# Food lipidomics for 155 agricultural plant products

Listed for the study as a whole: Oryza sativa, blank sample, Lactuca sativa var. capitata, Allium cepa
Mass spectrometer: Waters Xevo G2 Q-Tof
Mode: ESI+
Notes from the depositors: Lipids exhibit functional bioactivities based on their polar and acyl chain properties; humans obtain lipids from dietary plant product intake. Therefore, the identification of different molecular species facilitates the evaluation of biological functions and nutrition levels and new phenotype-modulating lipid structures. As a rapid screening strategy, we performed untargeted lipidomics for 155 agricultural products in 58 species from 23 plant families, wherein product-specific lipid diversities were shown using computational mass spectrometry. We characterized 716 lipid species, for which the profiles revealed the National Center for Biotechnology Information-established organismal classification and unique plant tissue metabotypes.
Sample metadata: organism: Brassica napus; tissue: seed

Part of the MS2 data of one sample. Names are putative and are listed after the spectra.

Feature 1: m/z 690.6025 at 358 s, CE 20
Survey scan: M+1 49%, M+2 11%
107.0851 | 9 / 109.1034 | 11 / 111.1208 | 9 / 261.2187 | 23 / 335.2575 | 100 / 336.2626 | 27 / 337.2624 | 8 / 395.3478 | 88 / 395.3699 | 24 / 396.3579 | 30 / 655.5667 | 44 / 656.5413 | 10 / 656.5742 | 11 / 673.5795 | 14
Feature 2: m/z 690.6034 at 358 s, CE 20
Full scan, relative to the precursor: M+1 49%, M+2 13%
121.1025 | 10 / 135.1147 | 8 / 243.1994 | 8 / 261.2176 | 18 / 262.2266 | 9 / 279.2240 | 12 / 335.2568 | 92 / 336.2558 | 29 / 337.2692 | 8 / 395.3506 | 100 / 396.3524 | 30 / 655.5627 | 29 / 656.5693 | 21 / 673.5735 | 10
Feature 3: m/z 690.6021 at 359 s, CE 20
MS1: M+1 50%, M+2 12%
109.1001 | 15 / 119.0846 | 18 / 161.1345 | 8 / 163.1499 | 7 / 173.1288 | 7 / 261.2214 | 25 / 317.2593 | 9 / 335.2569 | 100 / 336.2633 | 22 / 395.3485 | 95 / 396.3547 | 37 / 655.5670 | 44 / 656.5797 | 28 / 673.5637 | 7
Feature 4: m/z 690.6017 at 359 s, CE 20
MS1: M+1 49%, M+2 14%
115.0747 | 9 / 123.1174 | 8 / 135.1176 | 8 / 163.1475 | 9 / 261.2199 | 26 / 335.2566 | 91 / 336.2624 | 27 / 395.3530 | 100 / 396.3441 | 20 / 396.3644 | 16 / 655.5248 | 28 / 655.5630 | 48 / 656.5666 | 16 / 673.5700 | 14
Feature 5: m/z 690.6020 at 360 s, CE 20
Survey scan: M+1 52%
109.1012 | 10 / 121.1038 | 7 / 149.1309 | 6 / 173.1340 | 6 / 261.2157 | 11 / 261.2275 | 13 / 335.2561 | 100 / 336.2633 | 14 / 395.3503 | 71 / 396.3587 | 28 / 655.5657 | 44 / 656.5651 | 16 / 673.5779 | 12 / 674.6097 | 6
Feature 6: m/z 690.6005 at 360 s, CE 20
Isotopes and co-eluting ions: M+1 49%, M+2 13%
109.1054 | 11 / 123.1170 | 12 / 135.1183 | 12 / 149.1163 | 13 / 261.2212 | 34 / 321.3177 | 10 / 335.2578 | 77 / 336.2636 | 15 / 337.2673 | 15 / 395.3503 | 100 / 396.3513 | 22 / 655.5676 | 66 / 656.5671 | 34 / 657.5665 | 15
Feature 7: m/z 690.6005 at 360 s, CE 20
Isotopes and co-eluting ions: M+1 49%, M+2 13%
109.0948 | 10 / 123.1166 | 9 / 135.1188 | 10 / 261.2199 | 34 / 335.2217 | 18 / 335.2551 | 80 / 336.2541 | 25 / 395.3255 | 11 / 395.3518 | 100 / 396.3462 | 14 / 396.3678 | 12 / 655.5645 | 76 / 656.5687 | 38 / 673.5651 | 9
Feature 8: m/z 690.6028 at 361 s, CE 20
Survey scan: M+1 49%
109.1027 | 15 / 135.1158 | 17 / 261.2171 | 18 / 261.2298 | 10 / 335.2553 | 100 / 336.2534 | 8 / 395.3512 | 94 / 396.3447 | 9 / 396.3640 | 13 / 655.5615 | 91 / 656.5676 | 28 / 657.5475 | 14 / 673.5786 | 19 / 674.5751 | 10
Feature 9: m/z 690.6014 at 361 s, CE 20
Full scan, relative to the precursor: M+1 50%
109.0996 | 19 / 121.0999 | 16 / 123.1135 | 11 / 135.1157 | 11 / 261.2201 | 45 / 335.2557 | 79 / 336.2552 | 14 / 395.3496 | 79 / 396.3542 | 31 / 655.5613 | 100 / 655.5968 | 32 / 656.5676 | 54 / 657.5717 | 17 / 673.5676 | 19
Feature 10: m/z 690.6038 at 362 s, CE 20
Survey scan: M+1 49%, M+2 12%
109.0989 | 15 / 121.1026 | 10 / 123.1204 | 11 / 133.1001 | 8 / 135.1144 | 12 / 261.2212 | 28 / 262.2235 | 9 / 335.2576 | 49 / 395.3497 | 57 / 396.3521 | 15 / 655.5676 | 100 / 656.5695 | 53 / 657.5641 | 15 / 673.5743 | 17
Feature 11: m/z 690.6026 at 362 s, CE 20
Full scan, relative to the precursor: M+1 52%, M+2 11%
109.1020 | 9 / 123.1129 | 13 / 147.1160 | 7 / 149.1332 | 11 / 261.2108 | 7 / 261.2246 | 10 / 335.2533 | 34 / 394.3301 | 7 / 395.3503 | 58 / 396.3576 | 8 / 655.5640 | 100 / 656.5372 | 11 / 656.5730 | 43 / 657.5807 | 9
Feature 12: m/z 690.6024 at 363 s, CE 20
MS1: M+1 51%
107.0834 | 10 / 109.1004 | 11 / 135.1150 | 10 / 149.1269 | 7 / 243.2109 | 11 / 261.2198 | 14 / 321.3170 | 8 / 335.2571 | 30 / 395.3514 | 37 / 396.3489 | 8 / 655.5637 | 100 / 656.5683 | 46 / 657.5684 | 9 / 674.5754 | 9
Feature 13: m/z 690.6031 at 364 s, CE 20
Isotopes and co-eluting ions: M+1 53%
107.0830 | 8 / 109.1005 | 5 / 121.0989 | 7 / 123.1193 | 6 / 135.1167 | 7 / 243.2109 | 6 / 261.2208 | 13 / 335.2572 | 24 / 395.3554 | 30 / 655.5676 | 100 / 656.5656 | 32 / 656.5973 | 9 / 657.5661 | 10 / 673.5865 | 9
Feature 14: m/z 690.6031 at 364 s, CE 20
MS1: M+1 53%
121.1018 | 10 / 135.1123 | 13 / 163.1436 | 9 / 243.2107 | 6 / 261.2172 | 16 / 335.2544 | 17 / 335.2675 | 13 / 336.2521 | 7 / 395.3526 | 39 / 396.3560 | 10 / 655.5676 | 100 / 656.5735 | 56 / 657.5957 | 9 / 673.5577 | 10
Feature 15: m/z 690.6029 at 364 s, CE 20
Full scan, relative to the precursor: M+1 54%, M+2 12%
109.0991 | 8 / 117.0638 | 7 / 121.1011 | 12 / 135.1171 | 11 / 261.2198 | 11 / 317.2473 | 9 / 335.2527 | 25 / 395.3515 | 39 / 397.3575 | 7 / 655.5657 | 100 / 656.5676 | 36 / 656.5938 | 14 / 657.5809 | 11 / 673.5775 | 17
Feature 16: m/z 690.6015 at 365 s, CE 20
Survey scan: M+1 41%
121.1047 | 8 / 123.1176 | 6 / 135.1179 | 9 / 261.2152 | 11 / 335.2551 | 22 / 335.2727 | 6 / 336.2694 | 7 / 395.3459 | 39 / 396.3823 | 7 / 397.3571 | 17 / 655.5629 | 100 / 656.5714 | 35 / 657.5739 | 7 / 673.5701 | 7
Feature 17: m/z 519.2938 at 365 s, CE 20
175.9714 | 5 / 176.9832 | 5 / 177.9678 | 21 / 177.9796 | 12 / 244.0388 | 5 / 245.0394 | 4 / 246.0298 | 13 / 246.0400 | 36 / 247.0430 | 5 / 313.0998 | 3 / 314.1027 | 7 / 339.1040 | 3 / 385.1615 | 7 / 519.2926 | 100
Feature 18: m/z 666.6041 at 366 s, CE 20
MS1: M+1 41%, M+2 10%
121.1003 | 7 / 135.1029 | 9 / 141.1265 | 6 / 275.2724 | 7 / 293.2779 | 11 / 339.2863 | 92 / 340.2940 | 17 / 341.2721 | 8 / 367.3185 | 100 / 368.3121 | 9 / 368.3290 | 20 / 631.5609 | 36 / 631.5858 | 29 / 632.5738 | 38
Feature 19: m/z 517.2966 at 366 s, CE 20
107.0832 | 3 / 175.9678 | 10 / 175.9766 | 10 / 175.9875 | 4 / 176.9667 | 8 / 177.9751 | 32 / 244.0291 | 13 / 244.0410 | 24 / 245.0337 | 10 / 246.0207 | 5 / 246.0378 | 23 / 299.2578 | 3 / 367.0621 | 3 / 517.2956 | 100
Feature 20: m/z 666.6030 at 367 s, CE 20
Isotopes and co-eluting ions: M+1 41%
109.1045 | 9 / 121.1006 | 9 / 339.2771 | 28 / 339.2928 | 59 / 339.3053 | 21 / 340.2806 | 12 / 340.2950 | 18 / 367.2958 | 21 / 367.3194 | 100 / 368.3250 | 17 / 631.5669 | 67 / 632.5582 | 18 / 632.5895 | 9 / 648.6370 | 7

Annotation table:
1 (690.6025): Ion C43H80NO5+, likely [M+NH4]+ of C43H76O5; structure open. Likely class: Glycerolipids. (p = 0.97).
Peak assignments: 107.0851: C8H11+; 335.2575: C21H35O3+; 655.5667: C43H75O4+ (loss of H2O + NH3); 656.5742: C43H76O4+•; 673.5795: C43H77O5+ (loss of NH3)
2 (690.6034): DG 18:3_22:1, C43H76O5, [M+NH4]+; diacylglycerol by its class-specific fragments.
Peak assignments: 335.2568: C21H35O3+; 395.3506: C25H47O3+; 655.5627: C43H75O4+ (loss of H2O + NH3); 673.5735: C43H77O5+ (loss of NH3)
3 (690.6021): Level 3: DG 18:3_22:1 | C43H76O5 | [M+NH4]+. Double-bond positions are not determined.
Peak assignments: 119.0846: C9H11+; 261.2214: C18H29O+; 335.2569: C21H35O3+; 655.5670: C43H75O4+ (loss of H2O + NH3)
4 (690.6017): [M+NH4]+ of DG 18:3_22:1, C43H76O5 (rule-based lipid annotation).
Peak assignments: 115.0747: C6H11O2+; 123.1174: C9H15+; 135.1176: C10H15+; 163.1475: C12H19+; 261.2199: C18H29O+; 335.2566: C21H35O3+; 395.3530: C25H47O3+; 655.5630: C43H75O4+ (loss of H2O + NH3)
5 (690.6020): diacylglycerol; DG 18:3_22:1; C43H76O5; [M+NH4]+.
Peak assignments: 109.1012: C8H13+; 335.2561: C21H35O3+; 395.3503: C25H47O3+; 655.5657: C43H75O4+ (loss of H2O + NH3); 656.5651: C42H74NO4+ (loss of CH6O); 673.5779: C43H77O5+ (loss of NH3)
6 (690.6005): Head-group and chain ions give diacylglycerol: DG 18:3_22:1, C43H76O5, [M+NH4]+.
Peak assignments: 123.1170: C9H15+; 149.1163: C7H17O3+; 261.2212: C18H29O+; 335.2578: C21H35O3+; 395.3503: C25H47O3+; 655.5676: C43H75O4+ (loss of H2O + NH3); 657.5665: C42H75NO4+•
7 (690.6005): Composition C43H80NO5+; not identified further. (p = 1.00).
Peak assignments: 123.1166: C9H15+; 261.2199: C18H29O+; 335.2217: C20H31O4+; 336.2541: C20H34NO3+; 395.3518: C25H47O3+; 396.3462: C24H46NO3+; 655.5645: C43H75O4+ (loss of H2O + NH3)
8 (690.6028): DG 18:3_22:1, C43H76O5, [M+NH4]+; diacylglycerol by its class-specific fragments. Chain lengths come from the fragments; sn-positions and double-bond positions are open.
Peak assignments: 336.2534: C20H34NO3+; 395.3512: C25H47O3+; 673.5786: C43H77O5+ (loss of NH3); 674.5751: C42H76NO5+ (loss of CH4)
9 (690.6014): [M+NH4]+ of DG 18:3_22:1, C43H76O5 (rule-based lipid annotation).
Peak assignments: 261.2201: C18H29O+; 336.2552: C20H34NO3+; 395.3496: C25H47O3+
10 (690.6038): [M+NH4]+ of DG 18:3_22:1, C43H76O5 (rule-based lipid annotation).
Peak assignments: 261.2212: C18H29O+; 335.2576: C21H35O3+; 395.3497: C25H47O3+; 655.5676: C43H75O4+ (loss of H2O + NH3); 673.5743: C43H77O5+ (loss of NH3)
11 (690.6026): Ion C43H80NO5+, likely [M+NH4]+ of C43H76O5; structure open. Likely class: Glycerolipids.
Peak assignments: 109.1020: C8H13+; 147.1160: C11H15+; 149.1332: C11H17+; 394.3301: C24H44NO3+; 395.3503: C25H47O3+; 655.5640: C43H75O4+ (loss of H2O + NH3); 656.5730: C43H76O4+•
12 (690.6024): [M+NH4]+ of DG 18:3_22:1, C43H76O5 (rule-based lipid annotation).
Peak assignments: 109.1004: C8H13+; 243.2109: C18H27+; 261.2198: C18H29O+; 321.3170: C22H41O+; 335.2571: C21H35O3+; 395.3514: C25H47O3+; 396.3489: C24H46NO3+; 655.5637: C43H75O4+ (loss of H2O + NH3); 674.5754: C42H76NO5+ (loss of CH4)
13 (690.6031): Lipid: DG 18:3_22:1 (C43H76O5, [M+NH4]+). Double-bond positions are not determined.
Peak assignments: 109.1005: C8H13+; 135.1167: C10H15+; 243.2109: C18H27+; 261.2208: C18H29O+; 335.2572: C21H35O3+; 655.5676: C43H75O4+ (loss of H2O + NH3)
14 (690.6031): Ion C43H80NO5+, likely [M+NH4]+ of C43H76O5; structure open. Likely class: Glycerolipids. (p = 0.97).
Peak assignments: 121.1018: C9H13+; 243.2107: C18H27+; 336.2521: C20H34NO3+; 395.3526: C25H47O3+; 655.5676: C43H75O4+ (loss of H2O + NH3); 656.5735: C43H76O4+•
15 (690.6029): Ion C43H80NO5+, likely [M+NH4]+ of C43H76O5; structure open. Likely class: Glycerolipids.
Peak assignments: 121.1011: C9H13+; 135.1171: C10H15+; 261.2198: C18H29O+; 317.2473: C21H33O2+; 395.3515: C25H47O3+; 655.5657: C43H75O4+ (loss of H2O + NH3); 673.5775: C43H77O5+ (loss of NH3)
16 (690.6015): Ion C43H80NO5+, likely [M+NH4]+ of C43H76O5; structure open. Likely class: Glycerolipids.
Peak assignments: 123.1176: C9H15+; 335.2727: C25H35+; 336.2694: C24H34N+; 396.3823: C25H50NO2+; 655.5629: C43H75O4+ (loss of H2O + NH3); 656.5714: C43H76O4+•
17 (519.2938): Unknown.
18 (666.6041): diacylglycerol; DG 18:1_20:1; C41H76O5; [M+NH4]+.
Peak assignments: 121.1003: C9H13+; 141.1265: C9H17O+; 275.2724: C20H35+; 367.3185: C23H43O3+; 632.5738: C41H76O4+•
19 (517.2966): Not annotated.
20 (666.6030): Composition C41H80NO5+; not identified further. Likely class: Glycerolipids. (p = 0.97).
Peak assignments: 121.1006: C9H13+; 339.2928: C24H37N+•; 339.3053: C25H39+; 367.3194: C23H43O3+; 631.5669: C41H75O4+ (loss of H2O + NH3); 632.5582: C40H74NO4+ (loss of CH6O)
